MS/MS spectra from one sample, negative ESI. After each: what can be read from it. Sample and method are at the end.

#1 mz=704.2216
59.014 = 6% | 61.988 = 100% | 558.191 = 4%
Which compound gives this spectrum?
Unknown. Energy setting: 27.5.

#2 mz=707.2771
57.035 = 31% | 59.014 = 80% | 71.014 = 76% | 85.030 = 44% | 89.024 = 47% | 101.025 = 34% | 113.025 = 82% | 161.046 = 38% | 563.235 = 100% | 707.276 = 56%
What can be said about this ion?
Composition C31H47O18-; not identified further. Energy setting: 27.5.
Peak formulas, by exact mass: 57.035: C3H5O-; 59.014: C2H3O2-; 71.014: C3H3O2-; 85.030: C4H5O2-; 89.024: C3H5O3-; 101.025: C4H5O3-; 113.025: C5H5O3-; 161.046: C6H9O5-; 563.235: C25H39O14- (C6H8O4 lost); 707.276: C31H47O18- (precursor)

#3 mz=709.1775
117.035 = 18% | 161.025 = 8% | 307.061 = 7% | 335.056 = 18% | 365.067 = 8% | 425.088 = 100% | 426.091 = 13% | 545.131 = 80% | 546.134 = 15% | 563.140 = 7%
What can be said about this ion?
Likely formula C35H34O16 ([M-H]-, ion C35H33O16-). Class: Flavonoids. Energy setting: 27.5.
Peak formulas, by exact mass: 117.035: C8H5O-; 161.025: C9H5O3-; 307.061: C18H11O5-; 335.056: C19H11O6-; 365.067: C20H13O7-; 425.088: C22H17O9-; 545.131: C26H25O13- (C9H8O3 lost); 563.140: C26H27O14- (C9H6O2 lost)

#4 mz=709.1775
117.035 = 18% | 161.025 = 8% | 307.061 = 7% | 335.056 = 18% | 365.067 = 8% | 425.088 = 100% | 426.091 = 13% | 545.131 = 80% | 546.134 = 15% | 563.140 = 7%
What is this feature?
Likely formula C35H34O16 ([M-H]-, ion C35H33O16-). Class: Flavonoids. Energy setting: 27.5.
Peak formulas, by exact mass: 117.035: C8H5O-; 161.025: C9H5O3-; 307.061: C18H11O5-; 335.056: C19H11O6-; 365.067: C20H13O7-; 425.088: C22H17O9-; 545.131: C26H25O13- (C9H8O3 lost); 563.140: C26H27O14- (C9H6O2 lost)

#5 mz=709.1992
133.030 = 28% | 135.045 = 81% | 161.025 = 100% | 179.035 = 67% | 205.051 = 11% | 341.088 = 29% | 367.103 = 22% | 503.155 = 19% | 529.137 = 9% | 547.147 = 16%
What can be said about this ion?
Composition C32H37O18-; not identified further. Energy setting: 27.5.
Peak formulas, by exact mass: 133.030: C8H5O2-; 135.045: C8H7O2-; 161.025: C9H5O3-; 179.035: C9H7O4-; 205.051: C11H9O4-; 341.088: C15H17O9-; 367.103: C17H19O9-; 503.155: C25H27O11-; 529.137: C26H25O12- (C6H12O6 lost); 547.147: C26H27O13- (C6H10O5 lost)
